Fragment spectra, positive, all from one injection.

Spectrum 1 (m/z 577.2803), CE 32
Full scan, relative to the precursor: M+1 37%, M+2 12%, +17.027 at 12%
95.0854|1.6 = C7H11+;97.0648|3.4 = C6H9O+;99.0439|2.3 = C5H7O2+;101.0594|1.1 = C5H9O2+
113.0592|1.4 = C6H9O2+;121.1010|1.2;123.0803|3.2;444.2280|2.1 = C27H30N3O3+
445.2380|4.1 = C30H29N4+;503.2431|27.5 = C32H31N4O2+ (loss of C3H6O2);504.2481|3.1;562.2573|4.5 = C34H34N4O4+•
577.2792|100.0 = C35H37N4O4+ precursor
Result: Ion C35H37N4O4+, likely [M+H]+ of C35H36N4O4; structure open. Likely class: Tetrapyrroles and derivatives. (p = 0.92). Retention time: 140 s.
Candidates for C35H36N4O4 [M+H]+, with the chance of each: C=CC1=C(C)C2=NC1=CC1=NC(=CC3=NC(=CC4=NC(=C2)C(C)=C4CCC(=O)O)C(CCC(=O)OC)=C3C)C(CC)=C1C (in silico) 0.04 | C=CC1=C(C)c2cc3[nH]c(cc4nc(cc5[nH]c(cc1[n+]2[CH2-])c(C)c5C=C)C(C)=C4CCC(=O)O)c(CCC(=O)O)c3C 0.03 | C=Cc1c(C)c2cc3[nH]c(cc4nc(cc5nc(cc1[nH]2)C(C)=C5CCC(=O)O)C(CCC(=O)OC)=C4C)c(C)c3C=C 0.03 | none of these 0.90

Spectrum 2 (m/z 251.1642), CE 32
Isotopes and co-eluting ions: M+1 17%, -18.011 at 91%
69.0698|17.1 = C5H9+;81.0698|24.1 = C6H9+;95.0855|29.3 = C7H11+;107.0855|23.9 = C8H11+
109.0646|19.0 = C7H9O+;109.1009|38.5 = C8H13+;111.0441|19.5 = C6H7O2+;113.0596|21.7 = C6H9O2+
119.0852|27.9 = C9H11+;121.1009|34.2;123.0801|100.0;123.1164|20.6
133.1009|26.2 = C10H13+;135.1166|18.8 = C10H15+;137.0958|19.1 = C9H13O+;145.1010|18.8 = C11H13+
147.1167|26.2 = C11H15+;159.1166|25.8 = C12H15+ (loss of C3H8O3);187.1475|28.2 = C14H19+ (loss of CH2O2 + H2O);191.1427|33.7 = C13H19O+ (loss of C2H4O2)
233.1534|48.9 = C15H21O2+ (loss of H2O);251.1636|94.4 = C15H23O3+ precursor
Result: Ion C15H23O3+, likely [M+H]+ of C15H22O3; structure open. (p = 0.78). Retention time: 140 s.

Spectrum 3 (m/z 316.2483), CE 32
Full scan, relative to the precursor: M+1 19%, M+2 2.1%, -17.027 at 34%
55.0544|16.7 = C4H7+;59.0492|12.4 = C3H7O+;69.0699|12.6 = C5H9+;81.0698|29.1 = C6H9+
83.0854|70.7 = C6H11+;95.0855|19.3 = C7H11+;97.0647|17.7 = C6H9O+;101.0597|23.8 = C5H9O2+
107.0853|17.9 = C8H11+;109.1011|27.4 = C8H13+;111.0440|12.5 = C6H7O2+;111.0803|21.9 = C7H11O+
113.0595|21.3 = C6H9O2+;123.0804|15.0;123.1166|100.0;127.1114|12.8 = C8H15O+
141.1269|13.7 = C9H17O+;163.1480|21.2 = C12H19+;299.1487|16.3;299.1854|24.0
299.2222|25.0 = C17H31O4+ (loss of NH3);316.2486|13.5 = C17H34NO4+ precursor
Result: Ion formula C17H34NO4+; adduct and structure open. (p = 1.00). Retention time: 140 s.

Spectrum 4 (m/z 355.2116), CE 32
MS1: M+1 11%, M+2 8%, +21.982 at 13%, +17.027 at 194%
67.0549|7.6 = C5H7+;69.0705|9.2 = C5H9+;81.0698|20.2 = C6H9+;85.0647|8.7 = C5H9O+
93.0698|10.6 = C7H9+;95.0854|18.8 = C7H11+;97.0647|14.3 = C6H9O+;99.0439|17.8 = C5H7O2+
101.0596|8.4 = C5H9O2+;105.0697|9.9 = C8H9+;107.0853|10.3 = C8H11+;109.0646|11.6 = C7H9O+
109.1010|21.8 = C8H13+;111.0439|15.4 = C6H7O2+;111.0802|8.3 = C7H11O+;113.0595|8.4 = C6H9O2+
121.1008|23.2;123.0801|30.7;123.1165|100.0;137.0594|8.8 = C8H9O2+
145.1013|9.1 = C11H13+;163.1113|7.9 = C11H15O+
Result: Ion formula C19H31O6+; adduct and structure open. (p = 0.98). Retention time: 141 s.

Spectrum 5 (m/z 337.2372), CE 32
69.0699|27.4 = C5H9+;81.0699|18.6 = C6H9+;83.0855|19.6 = C6H11+;93.0697|17.3 = C7H9+
95.0853|46.4 = C7H11+;97.0648|30.2 = C6H9O+;99.0442|17.7 = C5H7O2+;107.0855|21.9 = C8H11+
109.0647|22.6 = C7H9O+;109.1010|57.9 = C8H13+;111.0804|27.1 = C7H11O+;119.0852|20.3 = C9H11+
121.1010|36.1;123.0801|100.0;123.1166|29.6;125.0960|16.3 = C8H13O+
133.1013|18.2 = C10H13+;137.0959|25.0 = C9H13O+;149.1324|20.2 = C11H17+;301.2160|17.8 = C20H29O2+ (loss of 2 H2O)
319.2259|45.1 = C20H31O3+ (loss of H2O);337.2359|86.9 = C20H33O4+ precursor
Result: Ion formula C20H33O4+; adduct and structure open. (p = 1.00). Retention time: 141 s.

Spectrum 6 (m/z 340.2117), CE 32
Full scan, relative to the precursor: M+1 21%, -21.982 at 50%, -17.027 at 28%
55.0544|6.5 = C4H7+;67.0542|9.4 = C5H7+;69.0698|9.2 = C5H9+;81.0698|18.8 = C6H9+
83.0490|20.0 = C5H7O+;85.0283|7.1 = C4H5O2+;85.0645|6.5 = C5H9O+;93.0699|9.0 = C7H9+
95.0488|6.5 = C6H7O+;95.0854|16.8 = C7H11+;97.0647|12.5 = C6H9O+;105.0701|5.7 = C8H9+
107.0854|12.2 = C8H11+;109.0646|11.5 = C7H9O+;109.1011|20.0 = C8H13+;111.0436|6.9 = C6H7O2+
111.0801|6.7 = C7H11O+;121.1012|14.1;123.0801|14.9;123.1165|100.0
323.2212|6.4;340.2127|9.8 = C18H30NO5+ precursor
Result: Ion formula C18H30NO5+; adduct and structure open. (p = 0.94). Retention time: 142 s.

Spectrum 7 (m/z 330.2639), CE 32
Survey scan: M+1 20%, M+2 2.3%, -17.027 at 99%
69.0698|9.7 = C5H9+;81.0697|10.0 = C6H9+;83.0854|19.0 = C6H11+;95.0854|22.1 = C7H11+
97.0650|8.8 = C6H9O+;107.0855|8.1 = C8H11+;109.1010|58.9 = C8H13+;121.1009|11.9
123.1167|21.9;125.0959|12.4 = C8H13O+;127.1119|8.3 = C8H15O+;135.1164|12.3 = C10H15+
137.1324|8.3 = C10H17+;149.1322|9.6 = C11H17+;151.1475|14.4 = C11H19+;171.1013|13.6 = C9H15O3+
225.2217|10.8 = C15H29O+;231.2109|22.0 = C17H27+ (loss of CH9NO4);249.2210|12.9 = C17H29O+ (loss of CH7NO3);267.2317|12.9 = C17H31O2+ (loss of CH5NO2)
295.2264|33.2 = C18H31O3+ (loss of H2O + NH3);313.2368|100.0 = C18H33O4+ (loss of NH3)
Result: Ion C18H36NO4+, likely [M+NH4]+ of C18H32O4; structure open. (p = 0.96). Retention time: 142 s.

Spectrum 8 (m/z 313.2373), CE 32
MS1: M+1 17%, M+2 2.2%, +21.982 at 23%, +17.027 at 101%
69.0698|19.9 = C5H9+;81.0698|15.1 = C6H9+;83.0854|28.7 = C6H11+;95.0854|36.3 = C7H11+
107.0854|15.7 = C8H11+;109.1010|100.0 = C8H13+;115.0752|12.7;121.1010|16.1
123.1166|32.1;135.1165|15.4 = C10H15+;137.1322|16.2 = C10H17+;143.1068|14.6
149.1320|19.9 = C11H17+;151.1478|23.8 = C11H19+;171.1013|18.6;191.1788|12.7 = C14H23+
207.2105|14.3 = C15H27+;231.2106|29.0 = C17H27+ (loss of CH6O4);249.2208|18.0 = C17H29O+ (loss of CH2O2 + H2O);267.2315|23.2
295.2263|36.1 = C18H31O3+ (loss of H2O);313.2375|27.7 = C18H33O4+ precursor
Result: Level 3: related to the [M+H]+ ion of Nephrosteranic acid, CCCCCCCCCCCC1OC(=O)C(C)C1C(=O)O, with +CH2 (+14.0157 Da). Ion C18H33O4+, neutral C18H32O4. The scaffold is a hypothesis. Co-elutes with scan 7, which gives this ion as a fragment: possibly formed in the source. Retention time: 143 s.

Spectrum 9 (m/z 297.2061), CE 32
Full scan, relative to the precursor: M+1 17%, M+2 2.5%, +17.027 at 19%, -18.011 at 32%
69.0698|14.6 = C5H9+;81.0697|14.7 = C6H9+;83.0856|18.2 = C6H11+;95.0854|21.8 = C7H11+
97.0647|22.0 = C6H9O+;107.0854|19.1 = C8H11+;109.1011|54.2 = C8H13+;111.0803|24.5 = C7H11O+
113.0595|23.8 = C6H9O2+;121.1009|35.7;123.0802|100.0;125.0959|37.9 = C8H13O+
137.0957|13.6 = C9H13O+;141.0907|12.7 = C8H13O2+;163.1114|42.9 = C11H15O+;181.1223|12.7 = C11H17O2+
203.1428|12.6 = C14H19O+ (loss of C3H10O3);221.1532|39.0 = C14H21O2+ (loss of C3H8O2);239.1639|98.0 = C14H23O3+ (loss of C3H6O);261.1849|13.0 = C17H25O2+ (loss of 2 H2O)
279.1954|32.1 = C17H27O3+ (loss of H2O);279.2320|28.9
Result: Ion formula probably C17H29O4+. (p = 0.79). Retention time: 144 s.

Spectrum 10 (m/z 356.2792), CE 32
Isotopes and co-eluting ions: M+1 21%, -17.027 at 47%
69.0700|14.6 = C5H9+;81.0697|11.7 = C6H9+;83.0854|8.8 = C6H11+;93.0697|8.4 = C7H9+
95.0854|21.6 = C7H11+;99.0439|19.5;107.0854|13.4 = C8H11+;109.0648|8.9 = C7H9O+
109.1011|36.1 = C8H13+;111.0804|8.3;121.1011|18.1;123.0801|14.5
123.1165|26.5;135.1162|10.1 = C10H15+;217.1946|11.1;275.2373|13.7 = C19H31O+ (loss of CH7NO3)
279.2312|15.0;293.2467|15.9 = C19H33O2+ (loss of CH5NO2);303.2320|10.1 = C20H31O2+ (loss of 2 H2O + NH3);321.2424|62.1 = C20H33O3+ (loss of H2O + NH3)
339.2527|100.0 = C20H35O4+ (loss of NH3);356.2783|14.5 = C20H38NO4+ precursor
Result: Level 3: related to the [M+NH4]+ ion of Isomuronic acid, CC(=O)CCCCCCCCCCCCCC1OC(=O)C(C)=C1C(=O)O, with -CO (-27.9949 Da). That gives C20H34O4 ([M+NH4]+). The formula is firmer than the structure. Retention time: 146 s.

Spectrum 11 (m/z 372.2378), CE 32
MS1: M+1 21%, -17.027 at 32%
59.0492|8.3 = C3H7O+;67.0543|6.8 = C5H7+;81.0698|16.8 = C6H9+;85.0646|9.7 = C5H9O+
87.0442|8.0 = C4H7O2+;93.0700|8.2 = C7H9+;95.0854|23.8 = C7H11+;97.0646|10.9 = C6H9O+
99.0439|16.2 = C5H7O2+;101.0597|11.6 = C5H9O2+;107.0851|8.1 = C8H11+;109.0646|12.6 = C7H9O+
109.1010|23.3 = C8H13+;111.0439|10.4 = C6H7O2+;113.0595|11.0 = C6H9O2+;121.1011|16.2
123.0802|14.3;123.1165|100.0;137.0592|11.6 = C8H9O2+;139.1116|7.4 = C9H15O+
355.2103|7.4 = C19H31O6+ (loss of NH3);372.2366|12.0 = C19H34NO6+ precursor
Result: Ion formula probably C19H34NO6+. (p = 0.78). Retention time: 146 s.

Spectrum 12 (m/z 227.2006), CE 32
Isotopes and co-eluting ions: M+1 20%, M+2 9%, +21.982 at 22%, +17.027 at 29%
69.0698|74.2 = C5H9+;81.0698|31.8 = C6H9+;83.0854|32.3 = C6H11+;85.0647|21.8 = C5H9O+
93.0697|19.8 = C7H9+;95.0854|96.6 = C7H11+;107.0853|42.0 = C8H11+;109.0645|22.9 = C7H9O+
109.1010|93.7 = C8H13+;121.1009|83.3;123.0802|68.3;123.1164|47.7
135.1164|42.1;139.1114|18.7 = C9H15O+ (loss of C5H12O);149.0958|19.9;149.1322|53.5 = C11H17+ (loss of C3H10O2)
151.1479|100.0 = C11H19+ (loss of C3H8O2);167.1063|20.7;169.0856|33.9;191.1060|15.7
191.1790|96.2 = C14H23+ (loss of 2 H2O);227.2003|24.8 = C14H27O2+ precursor
Result: Ion C14H27O2+, likely [M+H]+ of C14H26O2; structure open. (p = 0.94). Retention time: 147 s.

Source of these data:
Sample origin: Mus musculus
Acquired on: Thermo Q Exactive HF hybrid Orbitrap
Medium: standard chow diet
Material: liver
Dataset: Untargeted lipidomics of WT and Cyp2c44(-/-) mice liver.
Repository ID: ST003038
